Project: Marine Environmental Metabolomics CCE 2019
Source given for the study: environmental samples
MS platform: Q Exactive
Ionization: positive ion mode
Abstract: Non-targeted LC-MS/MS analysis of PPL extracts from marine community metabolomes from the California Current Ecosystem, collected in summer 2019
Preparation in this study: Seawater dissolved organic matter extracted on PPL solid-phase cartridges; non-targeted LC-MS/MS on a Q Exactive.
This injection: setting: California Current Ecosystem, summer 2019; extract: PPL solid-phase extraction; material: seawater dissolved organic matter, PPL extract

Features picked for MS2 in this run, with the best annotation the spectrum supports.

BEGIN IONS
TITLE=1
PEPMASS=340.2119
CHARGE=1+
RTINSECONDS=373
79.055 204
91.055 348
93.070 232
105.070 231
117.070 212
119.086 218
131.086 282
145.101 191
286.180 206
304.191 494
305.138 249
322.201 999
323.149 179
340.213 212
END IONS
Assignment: The ion is C18H30NO5+.
Peak formulas, by exact mass: 340.213 = precursor | 322.201 = C18H28NO4+ | 304.191 = C18H26NO3+ | 286.180 = C18H24NO2+ | 145.101 = C11H13+ | 131.086 = C10H11+ | 119.086 = C9H11+ | 117.070 = C9H9+ | 105.070 = C8H9+ | 93.070 = C7H9+ | 91.055 = C7H7+ | 79.055 = C6H7+

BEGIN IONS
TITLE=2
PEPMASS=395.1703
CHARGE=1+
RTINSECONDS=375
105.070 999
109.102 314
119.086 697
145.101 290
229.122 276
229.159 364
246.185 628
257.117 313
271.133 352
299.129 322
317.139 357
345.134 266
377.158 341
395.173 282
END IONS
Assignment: C20H27O8+; most likely C20H26O8 as [M+H]+. No structure assigned.
Peak formulas, by exact mass: 395.173 = precursor | 345.134 = C19H21O6+ | 317.139 = C18H21O5+ | 299.129 = C18H19O4+ | 271.133 = C17H19O3+ | 257.117 = C16H17O3+ | 229.159 = C16H21O+ | 229.122 = C15H17O2+ | 145.101 = C11H13+ | 119.086 = C9H11+ | 109.102 = C8H13+ | 105.070 = C8H9+

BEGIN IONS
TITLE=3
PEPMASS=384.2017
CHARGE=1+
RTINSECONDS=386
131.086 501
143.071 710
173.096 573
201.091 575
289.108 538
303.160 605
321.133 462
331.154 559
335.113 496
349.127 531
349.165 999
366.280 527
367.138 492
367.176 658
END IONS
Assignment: C19H30NO7+; most likely C19H26O7 as [M+NH4]+. No structure assigned.
Peak formulas, by exact mass: 367.176 = C19H27O7+ | 349.165 = C19H25O6+ | 331.154 = C19H23O5+ | 321.133 = C17H21O6+ | 303.160 = C18H23O4+ | 289.108 = C16H17O5+ | 201.091 = C13H13O2+ | 173.096 = C12H13O+ | 143.071 = C7H11O3+ | 131.086 = C10H11+
Ranked candidates for C19H26O7 [M+NH4]+: CC1=C2C(=O)C(O)C3(C)C4C(=O)OC(C4C)C(O)C3C2(C)C(O)C(O)C1 4% | COC(=O)C1(CC2OC2C(=O)C(C)C)CC2C(C)(C)OC(=O)C2(C)C1=O 4% | Oidiolactone H, COC(=O)C=C1C2(C)CCCC3(C)C(=O)OC(C32)C2OC12C(OC)OC 4% | something else 88%

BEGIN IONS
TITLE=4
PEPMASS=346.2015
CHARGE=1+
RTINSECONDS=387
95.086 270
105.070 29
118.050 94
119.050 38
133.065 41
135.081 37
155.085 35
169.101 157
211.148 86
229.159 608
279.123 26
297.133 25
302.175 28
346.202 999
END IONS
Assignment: The ion is C20H28NO4+.
Peak formulas, by exact mass: 346.202 = precursor | 302.175 = C18H24NO3+ | 229.159 = C16H21O+ | 211.148 = C16H19+ | 169.101 = C13H13+ | 155.085 = C12H11+ | 135.081 = C9H11O+ | 133.065 = C9H9O+ | 119.050 = C8H7O+ | 118.050 = C4H8NO3+ | 105.070 = C8H9+ | 95.086 = C7H11+

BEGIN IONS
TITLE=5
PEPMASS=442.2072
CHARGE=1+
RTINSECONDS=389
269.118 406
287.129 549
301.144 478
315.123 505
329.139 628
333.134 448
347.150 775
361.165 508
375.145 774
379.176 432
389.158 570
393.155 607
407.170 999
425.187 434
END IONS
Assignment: C21H32NO9+; most likely C21H28O9 as [M+NH4]+. No structure assigned.
Peak formulas, by exact mass: 407.170 = C21H27O8+ | 393.155 = C20H25O8+ | 379.176 = C20H27O7+ | 375.145 = C20H23O7+ | 361.165 = C20H25O6+ | 347.150 = C19H23O6+ | 333.134 = C18H21O6+ | 329.139 = C19H21O5+ | 315.123 = C18H19O5+ | 301.144 = C18H21O4+

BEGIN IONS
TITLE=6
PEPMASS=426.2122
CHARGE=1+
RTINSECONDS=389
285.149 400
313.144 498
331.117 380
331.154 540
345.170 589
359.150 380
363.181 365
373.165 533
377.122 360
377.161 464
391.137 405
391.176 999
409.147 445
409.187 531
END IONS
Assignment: C21H32NO8+; most likely C21H28O8 as [M+NH4]+. No structure assigned.
Peak formulas, by exact mass: 409.187 = C21H29O8+ | 391.176 = C21H27O7+ | 377.161 = C20H25O7+ | 373.165 = C21H25O6+ | 363.181 = C20H27O6+ | 359.150 = C20H23O6+ | 345.170 = C20H25O5+ | 331.154 = C19H23O5+ | 313.144 = C19H21O4+ | 285.149 = C18H21O3+

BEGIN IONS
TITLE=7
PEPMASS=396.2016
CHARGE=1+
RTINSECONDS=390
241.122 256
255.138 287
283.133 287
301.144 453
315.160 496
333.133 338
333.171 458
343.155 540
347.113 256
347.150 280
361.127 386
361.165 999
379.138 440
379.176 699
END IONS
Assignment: C20H30NO7+; most likely C20H26O7 as [M+NH4]+. No structure assigned.
Peak formulas, by exact mass: 379.176 = C20H27O7+ | 361.165 = C20H25O6+ | 347.150 = C19H23O6+ | 343.155 = C20H23O5+ | 333.171 = C19H25O5+ | 333.133 = C18H21O6+ | 315.160 = C19H23O4+ | 301.144 = C18H21O4+ | 283.133 = C18H19O3+ | 255.138 = C17H19O2+

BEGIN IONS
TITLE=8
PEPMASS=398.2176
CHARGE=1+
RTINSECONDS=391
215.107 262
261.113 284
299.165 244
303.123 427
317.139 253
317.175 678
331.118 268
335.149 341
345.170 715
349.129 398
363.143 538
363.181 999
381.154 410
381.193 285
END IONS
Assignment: C20H32NO7+; most likely C20H28O7 as [M+NH4]+. No structure assigned.
Peak formulas, by exact mass: 381.193 = C20H29O7+ | 363.181 = C20H27O6+ | 345.170 = C20H25O5+ | 335.149 = C18H23O6+ | 317.175 = C19H25O4+ | 317.139 = C18H21O5+ | 303.123 = C17H19O5+ | 299.165 = C19H23O3+ | 215.107 = C14H15O2+
